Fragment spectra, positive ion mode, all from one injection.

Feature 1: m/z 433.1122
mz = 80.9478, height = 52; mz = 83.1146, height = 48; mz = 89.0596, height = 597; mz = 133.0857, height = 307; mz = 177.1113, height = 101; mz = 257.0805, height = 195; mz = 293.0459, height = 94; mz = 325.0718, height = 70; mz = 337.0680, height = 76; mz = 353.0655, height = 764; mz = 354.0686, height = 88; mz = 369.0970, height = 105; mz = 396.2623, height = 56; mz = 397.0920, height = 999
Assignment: The ion is C21H21O10+. Elutes at 120 s.
Peak assignments: 89.0596: C4H9O2+ | 133.0857: C6H13O3+ | 257.0805: C15H13O4+ | 325.0718: C18H13O6+ | 353.0655: C19H13O7+ (C2H8O3 lost) | 369.0970: C20H17O7+ (CH2O2 + H2O lost) | 397.0920: C21H17O8+ (2 H2O lost)

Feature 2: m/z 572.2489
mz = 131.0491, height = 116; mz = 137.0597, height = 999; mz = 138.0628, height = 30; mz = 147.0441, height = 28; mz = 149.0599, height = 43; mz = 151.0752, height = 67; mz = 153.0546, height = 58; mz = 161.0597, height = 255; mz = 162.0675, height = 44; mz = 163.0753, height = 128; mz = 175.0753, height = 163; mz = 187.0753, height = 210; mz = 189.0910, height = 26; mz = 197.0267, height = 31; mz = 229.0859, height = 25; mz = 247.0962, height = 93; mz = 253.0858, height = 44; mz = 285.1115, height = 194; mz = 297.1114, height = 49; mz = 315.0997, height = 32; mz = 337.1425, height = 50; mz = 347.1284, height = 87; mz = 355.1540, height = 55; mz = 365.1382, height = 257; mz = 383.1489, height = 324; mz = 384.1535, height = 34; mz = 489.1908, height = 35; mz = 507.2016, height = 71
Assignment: C30H38NO10+; most likely C30H34O10 as [M+NH4]+. No structure assigned. Elutes at 170 s.
Peak assignments: 131.0491: C9H7O+ | 137.0597: C8H9O2+ | 149.0599: C9H9O2+ | 151.0752: C9H11O2+ | 153.0546: C8H9O3+ | 161.0597: C10H9O2+ | 163.0753: C10H11O2+ | 175.0753: C11H11O2+ | 187.0753: C12H11O2+ | 247.0962: C14H15O4+ | 253.0858: C16H13O3+ | 285.1115: C17H17O4+ | 297.1114: C18H17O4+ | 337.1425: C21H21O4+ | 347.1284: C22H19O4+ | 355.1540: C21H23O5+ | 365.1382: C22H21O5+ | 383.1489: C22H23O6+ | 507.2016: C29H31O8+ (CH7NO2 lost)

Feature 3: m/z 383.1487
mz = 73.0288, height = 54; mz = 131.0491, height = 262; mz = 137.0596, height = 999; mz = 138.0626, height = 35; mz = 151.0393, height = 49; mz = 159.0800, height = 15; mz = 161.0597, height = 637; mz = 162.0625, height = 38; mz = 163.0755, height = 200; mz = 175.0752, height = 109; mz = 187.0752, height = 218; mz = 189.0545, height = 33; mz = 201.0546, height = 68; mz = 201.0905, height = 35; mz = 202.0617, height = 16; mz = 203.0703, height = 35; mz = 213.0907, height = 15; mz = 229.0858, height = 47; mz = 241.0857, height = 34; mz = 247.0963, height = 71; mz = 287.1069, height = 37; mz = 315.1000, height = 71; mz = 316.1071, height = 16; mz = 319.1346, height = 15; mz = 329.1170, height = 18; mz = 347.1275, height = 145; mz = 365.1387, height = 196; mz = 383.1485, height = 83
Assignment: C22H23O6+; most likely C22H22O6 as [M+H]+. No structure assigned. Elutes at 171 s.
Peak assignments: 73.0288: C3H5O2+ | 131.0491: C9H7O+ | 137.0596: C8H9O2+ | 151.0393: C8H7O3+ | 161.0597: C10H9O2+ | 163.0755: C10H11O2+ | 175.0752: C11H11O2+ | 187.0752: C12H11O2+ | 201.0546: C12H9O3+ | 229.0858: C14H13O3+ | 247.0963: C14H15O4+ | 315.1000: C21H15O3+ (CH8O3 lost) | 347.1275: C22H19O4+ (2 H2O lost) | 365.1387: C22H21O5+ (H2O lost) | 383.1485: C22H23O6+ precursor

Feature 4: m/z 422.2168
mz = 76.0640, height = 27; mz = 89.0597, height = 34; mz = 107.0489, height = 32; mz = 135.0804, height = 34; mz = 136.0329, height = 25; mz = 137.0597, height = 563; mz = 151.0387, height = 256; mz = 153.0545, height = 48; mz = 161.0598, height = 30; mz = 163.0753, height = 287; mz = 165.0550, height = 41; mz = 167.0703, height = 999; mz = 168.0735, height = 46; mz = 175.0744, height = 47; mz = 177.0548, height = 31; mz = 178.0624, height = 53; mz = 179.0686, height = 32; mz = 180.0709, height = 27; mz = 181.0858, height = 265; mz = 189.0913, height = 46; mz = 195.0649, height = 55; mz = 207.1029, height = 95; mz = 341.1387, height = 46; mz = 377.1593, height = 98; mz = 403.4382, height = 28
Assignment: C22H32NO7+; most likely C22H28O7 as [M+NH4]+. No structure assigned. Elutes at 147 s.
Peak assignments: 137.0597: C8H9O2+ | 151.0387: C8H7O3+ | 153.0545: C8H9O3+ | 163.0753: C10H11O2+ | 165.0550: C9H9O3+ | 167.0703: C9H11O3+ | 175.0744: C11H11O2+ | 181.0858: C10H13O3+ | 189.0913: C12H13O2+ | 195.0649: C10H11O4+ | 341.1387: C20H21O5+ (C2H11NO2 lost) | 377.1593: C20H25O7+ (C2H7N lost)

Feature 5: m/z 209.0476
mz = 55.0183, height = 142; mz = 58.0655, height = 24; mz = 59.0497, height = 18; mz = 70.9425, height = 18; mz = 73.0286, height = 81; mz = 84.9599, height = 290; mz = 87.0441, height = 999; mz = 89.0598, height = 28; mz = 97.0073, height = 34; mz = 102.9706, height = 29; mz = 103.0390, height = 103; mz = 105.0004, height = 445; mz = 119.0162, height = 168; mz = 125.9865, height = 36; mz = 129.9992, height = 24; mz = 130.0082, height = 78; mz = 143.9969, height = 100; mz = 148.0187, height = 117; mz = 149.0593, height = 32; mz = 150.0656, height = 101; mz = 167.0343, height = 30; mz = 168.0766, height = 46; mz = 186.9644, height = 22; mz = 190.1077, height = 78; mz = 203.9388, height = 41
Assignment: C7H13O5S+; most likely C7H12O5S as [M+H]+. No structure assigned. Elutes at 30 s.
Peak assignments: 55.0183: C3H3O+ | 73.0286: C3H5O2+ | 87.0441: C4H7O2+ | 103.0390: C4H7O3+ | 105.0004: C3H5O2S+ | 119.0162: C4H7O2S+ (C3H6O3 lost)
Ranked candidates for C7H12O5S [M+H]+: COC(=O)CCS(=O)CCC(=O)O (in silico): 20% | something else: 80%

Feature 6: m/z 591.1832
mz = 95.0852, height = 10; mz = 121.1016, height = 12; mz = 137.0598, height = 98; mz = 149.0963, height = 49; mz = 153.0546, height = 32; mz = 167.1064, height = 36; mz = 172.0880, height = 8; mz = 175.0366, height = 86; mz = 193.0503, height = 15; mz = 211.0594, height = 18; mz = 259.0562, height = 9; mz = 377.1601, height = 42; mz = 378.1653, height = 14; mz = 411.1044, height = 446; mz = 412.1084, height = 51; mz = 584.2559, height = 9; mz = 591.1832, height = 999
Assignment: The ion is C30H32NaO11+. Another ion of the same compound would help confirm this. Elutes at 175 s.
Peak assignments: 137.0598: C8H9O2+ | 149.0963: C10H13O+ | 153.0546: C8H9O3+ | 167.1064: C10H15O2+ | 175.0366: C8H8NaO3+ | 377.1601: C20H25O7+ | 411.1044: C20H20NaO8+ | 591.1832: C30H32NaO11+ precursor

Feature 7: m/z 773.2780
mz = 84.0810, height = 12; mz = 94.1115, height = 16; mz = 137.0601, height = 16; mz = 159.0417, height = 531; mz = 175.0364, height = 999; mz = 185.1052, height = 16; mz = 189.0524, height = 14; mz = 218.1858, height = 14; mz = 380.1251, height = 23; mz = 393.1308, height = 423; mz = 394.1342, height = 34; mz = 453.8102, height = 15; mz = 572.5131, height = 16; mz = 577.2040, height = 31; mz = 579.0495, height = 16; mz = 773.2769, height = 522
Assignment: No annotation. Elutes at 166 s.

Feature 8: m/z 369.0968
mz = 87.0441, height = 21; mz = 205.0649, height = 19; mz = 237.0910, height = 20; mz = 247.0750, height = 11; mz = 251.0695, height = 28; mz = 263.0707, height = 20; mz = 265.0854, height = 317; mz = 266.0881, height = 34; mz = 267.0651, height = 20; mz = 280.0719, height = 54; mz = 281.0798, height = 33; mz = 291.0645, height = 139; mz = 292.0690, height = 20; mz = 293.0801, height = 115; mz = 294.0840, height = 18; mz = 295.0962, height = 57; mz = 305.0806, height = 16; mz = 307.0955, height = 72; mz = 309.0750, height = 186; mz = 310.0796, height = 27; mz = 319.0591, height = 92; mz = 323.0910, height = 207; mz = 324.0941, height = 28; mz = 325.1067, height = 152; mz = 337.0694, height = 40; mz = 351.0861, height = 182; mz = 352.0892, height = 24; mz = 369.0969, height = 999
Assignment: C20H17O7+; most likely C20H16O7 as [M+H]+. No structure assigned. Elutes at 162 s.
Peak assignments: 87.0441: C4H7O2+ | 205.0649: C15H9O+ | 237.0910: C16H13O2+ | 251.0695: C16H11O3+ | 263.0707: C17H11O3+ | 265.0854: C17H13O3+ | 267.0651: C16H11O4+ | 280.0719: C17H12O4+• | 281.0798: C17H13O4+ (C3H4O3 lost) | 291.0645: C18H11O4+ (C2H6O3 lost) | 293.0801: C18H13O4+ (C2H4O3 lost) | 295.0962: C18H15O4+ (C2H2O3 lost) | 305.0806: C19H13O4+ (CH2O2 + H2O lost) | 307.0955: C19H15O4+ (CH2O3 lost) | 309.0750: C18H13O5+ (C2H4O2 lost) | 319.0591: C19H11O5+ (CH6O2 lost) | 323.0910: C19H15O5+ (CH2O2 lost) | 325.1067: C19H17O5+ (CO2 lost) | 337.0694: C19H13O6+ (CH4O lost) | 351.0861: C20H15O6+ (H2O lost) | 369.0969: C20H17O7+ precursor

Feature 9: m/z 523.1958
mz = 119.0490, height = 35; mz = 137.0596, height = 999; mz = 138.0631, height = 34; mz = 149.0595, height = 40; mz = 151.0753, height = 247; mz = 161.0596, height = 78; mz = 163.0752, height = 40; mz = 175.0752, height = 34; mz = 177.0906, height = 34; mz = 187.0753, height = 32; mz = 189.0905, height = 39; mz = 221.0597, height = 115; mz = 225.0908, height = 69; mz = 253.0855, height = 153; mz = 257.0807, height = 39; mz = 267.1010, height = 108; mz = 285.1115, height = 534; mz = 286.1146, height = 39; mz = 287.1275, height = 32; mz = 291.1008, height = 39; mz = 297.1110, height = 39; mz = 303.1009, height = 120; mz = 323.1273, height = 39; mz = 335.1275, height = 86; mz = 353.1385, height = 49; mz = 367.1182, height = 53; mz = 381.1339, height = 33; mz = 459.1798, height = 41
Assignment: C29H31O9+; most likely C29H30O9 as [M+H]+. No structure assigned. Elutes at 174 s.
Peak assignments: 137.0596: C8H9O2+ | 149.0595: C9H9O2+ | 151.0753: C9H11O2+ | 161.0596: C10H9O2+ | 221.0597: C15H9O2+ | 225.0908: C15H13O2+ | 253.0855: C16H13O3+ | 267.1010: C17H15O3+ | 285.1115: C17H17O4+ | 303.1009: C20H15O3+ | 335.1275: C21H19O4+ | 353.1385: C21H21O5+ | 367.1182: C21H19O6+ | 459.1798: C28H27O6+ (CH2O2 + H2O lost)

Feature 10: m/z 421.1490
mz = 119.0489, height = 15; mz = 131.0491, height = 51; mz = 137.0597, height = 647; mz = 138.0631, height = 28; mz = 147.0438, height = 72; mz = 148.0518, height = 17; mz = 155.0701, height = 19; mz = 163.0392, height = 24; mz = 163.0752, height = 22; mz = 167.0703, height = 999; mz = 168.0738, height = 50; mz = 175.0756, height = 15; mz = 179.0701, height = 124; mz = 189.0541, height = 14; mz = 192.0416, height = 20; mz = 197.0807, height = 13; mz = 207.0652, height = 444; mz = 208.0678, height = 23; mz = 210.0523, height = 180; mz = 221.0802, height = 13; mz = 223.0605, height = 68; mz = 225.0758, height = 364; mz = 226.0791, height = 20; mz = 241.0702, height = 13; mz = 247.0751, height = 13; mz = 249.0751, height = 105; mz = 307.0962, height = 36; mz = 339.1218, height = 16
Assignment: The ion is C21H25O9+. Elutes at 140 s.
Peak assignments: 131.0491: C9H7O+ | 137.0597: C8H9O2+ | 147.0438: C9H7O2+ | 167.0703: C9H11O3+ | 179.0701: C10H11O3+ | 207.0652: C11H11O4+ | 210.0523: C10H10O5+• | 223.0605: C11H11O5+ | 225.0758: C11H13O5+ | 249.0751: C13H13O5+

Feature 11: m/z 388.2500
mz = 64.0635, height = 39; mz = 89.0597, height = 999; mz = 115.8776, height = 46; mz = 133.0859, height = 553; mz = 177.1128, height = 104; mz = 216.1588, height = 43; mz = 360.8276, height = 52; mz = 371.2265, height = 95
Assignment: Formula only (level 4): ion C20H38NO4S+; adduct uncertain. Elutes at 65 s.
Peak assignments: 216.1588: C11H22NO3+ | 371.2265: C20H35O4S+ (NH3 lost)

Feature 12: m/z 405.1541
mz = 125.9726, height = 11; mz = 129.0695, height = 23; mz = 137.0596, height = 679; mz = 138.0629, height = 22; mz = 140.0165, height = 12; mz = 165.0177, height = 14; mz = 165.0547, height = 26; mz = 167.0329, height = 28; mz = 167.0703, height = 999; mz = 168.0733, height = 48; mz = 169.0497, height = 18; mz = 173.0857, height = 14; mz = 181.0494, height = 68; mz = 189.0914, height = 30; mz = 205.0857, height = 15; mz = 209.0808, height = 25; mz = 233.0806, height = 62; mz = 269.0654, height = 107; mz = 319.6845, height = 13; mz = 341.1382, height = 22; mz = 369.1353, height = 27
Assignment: C21H25O8+; most likely C21H24O8 as [M+H]+. No structure assigned. Class: Furanoid lignans. Elutes at 146 s.
Peak assignments: 137.0596: C8H9O2+ | 167.0703: C9H11O3+ | 181.0494: C9H9O4+ | 233.0806: C13H13O4+ | 269.0654: C12H13O7+

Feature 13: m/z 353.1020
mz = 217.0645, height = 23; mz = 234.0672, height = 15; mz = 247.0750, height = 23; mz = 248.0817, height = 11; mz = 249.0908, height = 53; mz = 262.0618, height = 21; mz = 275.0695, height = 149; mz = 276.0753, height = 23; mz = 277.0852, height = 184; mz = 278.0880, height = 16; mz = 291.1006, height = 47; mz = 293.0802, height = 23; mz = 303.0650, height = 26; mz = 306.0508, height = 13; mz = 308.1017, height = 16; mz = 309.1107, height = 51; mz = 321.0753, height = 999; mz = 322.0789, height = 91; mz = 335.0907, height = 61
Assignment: C20H17O6+; most likely C20H16O6 as [M+H]+. No structure assigned. Elutes at 183 s.
Peak assignments: 249.0908: C17H13O2+ | 275.0695: C18H11O3+ (C2H6O3 lost) | 277.0852: C18H13O3+ (C2H4O3 lost) | 291.1006: C19H15O3+ (CH2O3 lost) | 309.1107: C19H17O4+ (CO2 lost) | 321.0753: C19H13O5+ (CH4O lost) | 335.0907: C20H15O5+ (H2O lost)

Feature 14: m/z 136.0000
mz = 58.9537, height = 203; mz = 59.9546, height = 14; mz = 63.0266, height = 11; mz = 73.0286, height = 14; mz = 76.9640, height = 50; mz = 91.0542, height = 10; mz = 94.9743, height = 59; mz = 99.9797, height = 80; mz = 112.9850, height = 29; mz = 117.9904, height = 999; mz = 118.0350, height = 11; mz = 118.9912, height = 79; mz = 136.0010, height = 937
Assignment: The ion is C4H3NNaO3+. May be an in-source fragment. Elutes at 15 s.
Peak assignments: 94.9743: C2NaO3+ (C2H3N lost) | 117.9904: C4HNNaO2+ (H2O lost) | 136.0010: C4H3NNaO3+ precursor

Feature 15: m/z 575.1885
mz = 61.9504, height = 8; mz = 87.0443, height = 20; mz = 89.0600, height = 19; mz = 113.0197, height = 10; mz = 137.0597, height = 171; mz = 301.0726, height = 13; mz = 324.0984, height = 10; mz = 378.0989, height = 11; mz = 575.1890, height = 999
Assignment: The ion is C30H32NaO10+. Another ion of the same compound would help confirm this. Elutes at 174 s.
Peak assignments: 87.0443: C4H7O2+ | 89.0600: C4H9O2+ | 137.0597: C8H9O2+ | 575.1890: C30H32NaO10+ precursor

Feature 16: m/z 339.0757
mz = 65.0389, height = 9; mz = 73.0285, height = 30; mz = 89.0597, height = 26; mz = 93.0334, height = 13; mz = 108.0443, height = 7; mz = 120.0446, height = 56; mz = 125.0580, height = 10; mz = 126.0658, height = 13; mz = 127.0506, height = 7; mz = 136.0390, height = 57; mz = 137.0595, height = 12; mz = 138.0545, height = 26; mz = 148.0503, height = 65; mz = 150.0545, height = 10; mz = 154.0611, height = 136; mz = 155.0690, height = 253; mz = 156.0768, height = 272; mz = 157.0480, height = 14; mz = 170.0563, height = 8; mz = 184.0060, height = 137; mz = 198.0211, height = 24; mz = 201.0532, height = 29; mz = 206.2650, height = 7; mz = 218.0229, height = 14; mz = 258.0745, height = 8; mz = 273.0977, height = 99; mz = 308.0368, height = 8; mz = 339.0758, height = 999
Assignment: C13H15N4O5S+; most likely C13H14N4O5S as [M+H]+. No structure assigned. Class: Benzene and substituted derivatives. Elutes at 153 s.
Peak assignments: 73.0285: C3H5O2+ | 89.0597: C4H9O2+ | 93.0334: C6H5O+ | 120.0446: C7H6NO+ | 126.0658: C5H8N3O+ | 136.0390: C7H6NO2+ | 137.0595: C8H9O2+ | 138.0545: C7H8NO2+ | 148.0503: C7H6N3O+ | 154.0611: C6H8N3O2+ | 155.0690: C6H9N3O2+• | 156.0768: C6H10N3O2+ | 184.0060: C7H6NO3S+ | 198.0211: C8H8NO3S+ | 218.0229: C6H8N3O4S+ | 273.0977: C13H13N4O3+ (H2O2S lost) | 339.0758: C13H15N4O5S+ precursor
Ranked candidates for C13H14N4O5S [M+H]+: COc1cc(NS(=O)(=O)c2ccc(NC=O)cc2)nc(OC)n1: 49% | COc1cc(OC)nc(NS(=O)(=O)c2ccc(NC=O)cc2)n1 (in silico): 6% | something else: 45%

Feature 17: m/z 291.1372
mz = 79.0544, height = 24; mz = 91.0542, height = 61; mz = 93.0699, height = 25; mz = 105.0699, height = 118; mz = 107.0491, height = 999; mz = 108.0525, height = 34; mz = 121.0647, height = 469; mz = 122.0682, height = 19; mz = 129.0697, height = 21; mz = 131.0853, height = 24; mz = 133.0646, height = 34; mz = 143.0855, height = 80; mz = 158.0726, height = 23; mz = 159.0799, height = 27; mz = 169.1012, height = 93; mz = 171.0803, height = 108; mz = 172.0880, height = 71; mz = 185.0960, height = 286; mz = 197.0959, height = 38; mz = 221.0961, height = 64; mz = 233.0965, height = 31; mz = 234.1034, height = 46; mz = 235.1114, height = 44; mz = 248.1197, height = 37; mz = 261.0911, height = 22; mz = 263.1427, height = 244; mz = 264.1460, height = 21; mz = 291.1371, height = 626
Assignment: The ion is C20H19O2+. Elutes at 170 s.
Peak assignments: 91.0542: C7H7+ | 105.0699: C8H9+ | 107.0491: C7H7O+ | 121.0647: C8H9O+ | 143.0855: C11H11+ | 169.1012: C13H13+ | 171.0803: C12H11O+ | 185.0960: C13H13O+ | 221.0961: C16H13O+ (C4H6O lost) | 235.1114: C17H15O+ (C3H4O lost) | 263.1427: C19H19O+ (CO lost) | 291.1371: C20H19O2+ precursor

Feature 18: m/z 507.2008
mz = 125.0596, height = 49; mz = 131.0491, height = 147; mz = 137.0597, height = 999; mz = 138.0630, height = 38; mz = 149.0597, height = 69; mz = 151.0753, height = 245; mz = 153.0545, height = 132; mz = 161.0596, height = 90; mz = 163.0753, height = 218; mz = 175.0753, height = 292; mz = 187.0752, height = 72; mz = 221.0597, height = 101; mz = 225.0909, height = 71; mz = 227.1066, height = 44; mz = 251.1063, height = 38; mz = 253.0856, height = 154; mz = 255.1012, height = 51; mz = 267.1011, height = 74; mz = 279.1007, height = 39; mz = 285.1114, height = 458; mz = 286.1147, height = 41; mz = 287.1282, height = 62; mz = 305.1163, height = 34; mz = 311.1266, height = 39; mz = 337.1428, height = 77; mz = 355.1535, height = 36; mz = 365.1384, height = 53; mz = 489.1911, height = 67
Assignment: C29H31O8+; most likely C29H30O8 as [M+H]+. No structure assigned. Elutes at 187 s.
Peak assignments: 125.0596: C7H9O2+ | 131.0491: C9H7O+ | 137.0597: C8H9O2+ | 149.0597: C9H9O2+ | 151.0753: C9H11O2+ | 153.0545: C8H9O3+ | 161.0596: C10H9O2+ | 163.0753: C10H11O2+ | 175.0753: C11H11O2+ | 187.0752: C12H11O2+ | 221.0597: C15H9O2+ | 225.0909: C15H13O2+ | 227.1066: C15H15O2+ | 253.0856: C16H13O3+ | 255.1012: C16H15O3+ | 267.1011: C17H15O3+ | 285.1114: C17H17O4+ | 287.1282: C17H19O4+ | 337.1428: C21H21O4+ | 365.1384: C22H21O5+ | 489.1911: C29H29O7+ (H2O lost)

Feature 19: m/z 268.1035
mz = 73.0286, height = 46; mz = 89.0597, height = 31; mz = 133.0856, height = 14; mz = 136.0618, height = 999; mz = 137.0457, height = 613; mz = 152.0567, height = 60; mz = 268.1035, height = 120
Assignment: C10H13N5O4, seen as [M+H]+; assigned to Adenosine, Nc1ncnc2c1ncn2C1OC(CO)C(O)C1O. Class: Purine nucleosides. Elutes at 23 s.
Peak assignments: 73.0286: C3H5O2+ | 136.0618: C5H6N5+ protonated adenine | 137.0457: C5H5N4O+ | 152.0567: C5H6N5O+ | 268.1035: C10H14N5O4+ precursor
Ranked candidates for C10H13N5O4 [M+H]+: Adenosine, Nc1ncnc2c1ncn2C1OC(CO)C(O)C1O: 91% | something else: 9%

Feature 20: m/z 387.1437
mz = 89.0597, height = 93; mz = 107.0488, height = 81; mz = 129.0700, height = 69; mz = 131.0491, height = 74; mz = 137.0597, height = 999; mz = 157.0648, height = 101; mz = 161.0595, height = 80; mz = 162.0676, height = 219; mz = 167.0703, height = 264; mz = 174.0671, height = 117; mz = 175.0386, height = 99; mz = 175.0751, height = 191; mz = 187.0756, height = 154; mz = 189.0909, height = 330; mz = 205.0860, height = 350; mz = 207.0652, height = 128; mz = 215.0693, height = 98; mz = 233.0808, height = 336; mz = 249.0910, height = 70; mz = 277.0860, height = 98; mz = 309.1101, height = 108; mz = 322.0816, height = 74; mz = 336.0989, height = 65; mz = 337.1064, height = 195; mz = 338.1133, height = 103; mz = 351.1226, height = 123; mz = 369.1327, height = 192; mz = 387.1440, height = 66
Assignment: The ion is C21H23O7+. Elutes at 176 s.
Peak assignments: 89.0597: C4H9O2+ | 107.0488: C7H7O+ | 129.0700: C10H9+ | 131.0491: C9H7O+ | 137.0597: C8H9O2+ | 157.0648: C11H9O+ | 161.0595: C10H9O2+ | 162.0676: C10H10O2+• | 167.0703: C9H11O3+ | 174.0671: C11H10O2+• | 175.0386: C10H7O3+ | 175.0751: C11H11O2+ | 187.0756: C12H11O2+ | 189.0909: C12H13O2+ | 205.0860: C12H13O3+ | 207.0652: C11H11O4+ | 215.0693: C13H11O3+ | 233.0808: C13H13O4+ | 249.0910: C17H13O2+ | 277.0860: C18H13O3+ | 337.1064: C20H17O5+ (CH6O2 lost) | 338.1133: C20H18O5+• | 351.1226: C21H19O5+ (2 H2O lost) | 369.1327: C21H21O6+ (H2O lost) | 387.1440: C21H23O7+ precursor

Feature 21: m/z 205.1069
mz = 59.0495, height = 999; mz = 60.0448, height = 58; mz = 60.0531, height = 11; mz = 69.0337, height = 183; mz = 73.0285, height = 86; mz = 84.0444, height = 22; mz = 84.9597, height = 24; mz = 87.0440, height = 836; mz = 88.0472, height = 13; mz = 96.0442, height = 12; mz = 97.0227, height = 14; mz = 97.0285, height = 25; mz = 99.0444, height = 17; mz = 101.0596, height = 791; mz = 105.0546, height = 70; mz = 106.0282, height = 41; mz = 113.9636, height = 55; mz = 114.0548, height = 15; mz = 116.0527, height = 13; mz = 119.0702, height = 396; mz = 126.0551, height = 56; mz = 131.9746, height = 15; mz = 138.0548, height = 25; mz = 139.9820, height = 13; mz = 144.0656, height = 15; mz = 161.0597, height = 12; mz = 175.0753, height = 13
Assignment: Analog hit: Ethylene glycol diglycidyl ether | C(COCC1CO1)OCC1CO1 | [M+H]+ | delta +30.0106 | +CH2O. Formula C9H16O5, [M+H]+. Treat the relationship as a lead only. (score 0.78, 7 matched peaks). Elutes at 160 s.
Peak assignments: 59.0495: C3H7O+ | 73.0285: C3H5O2+ | 87.0440: C4H7O2+ | 99.0444: C5H7O2+ | 101.0596: C5H9O2+ | 105.0546: C4H9O3+ | 119.0702: C5H11O3+ (C4H6O2 lost)

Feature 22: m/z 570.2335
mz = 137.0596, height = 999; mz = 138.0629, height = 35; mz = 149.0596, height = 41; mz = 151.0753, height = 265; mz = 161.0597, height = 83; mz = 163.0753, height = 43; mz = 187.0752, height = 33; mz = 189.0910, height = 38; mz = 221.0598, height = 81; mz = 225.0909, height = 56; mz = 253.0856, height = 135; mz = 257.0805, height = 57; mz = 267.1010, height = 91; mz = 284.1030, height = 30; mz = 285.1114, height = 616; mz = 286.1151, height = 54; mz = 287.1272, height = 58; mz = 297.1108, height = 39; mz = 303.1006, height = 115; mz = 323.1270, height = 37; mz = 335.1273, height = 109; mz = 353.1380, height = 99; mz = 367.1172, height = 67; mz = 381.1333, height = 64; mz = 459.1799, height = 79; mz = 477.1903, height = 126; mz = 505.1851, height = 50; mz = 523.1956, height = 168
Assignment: C30H36NO10+; most likely C30H32O10 as [M+NH4]+. No structure assigned. Elutes at 174 s.
Peak assignments: 137.0596: C8H9O2+ | 149.0596: C9H9O2+ | 151.0753: C9H11O2+ | 161.0597: C10H9O2+ | 163.0753: C10H11O2+ | 221.0598: C15H9O2+ | 225.0909: C15H13O2+ | 253.0856: C16H13O3+ | 257.0805: C15H13O4+ | 267.1010: C17H15O3+ | 285.1114: C17H17O4+ | 287.1272: C17H19O4+ | 303.1006: C20H15O3+ | 335.1273: C21H19O4+ | 353.1380: C21H21O5+ | 367.1172: C21H19O6+ | 381.1333: C22H21O6+ | 459.1799: C28H27O6+ | 477.1903: C28H29O7+ (C2H7NO3 lost) | 505.1851: C29H29O8+ (CH7NO2 lost) | 523.1956: C29H31O9+ (CH5NO lost)

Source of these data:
Source given for the study: environmental samples
Acquired on: Q Exactive
Preparation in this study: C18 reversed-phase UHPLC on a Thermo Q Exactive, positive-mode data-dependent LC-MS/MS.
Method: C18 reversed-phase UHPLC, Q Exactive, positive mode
Project: EMP 500 Metabolomics
MassIVE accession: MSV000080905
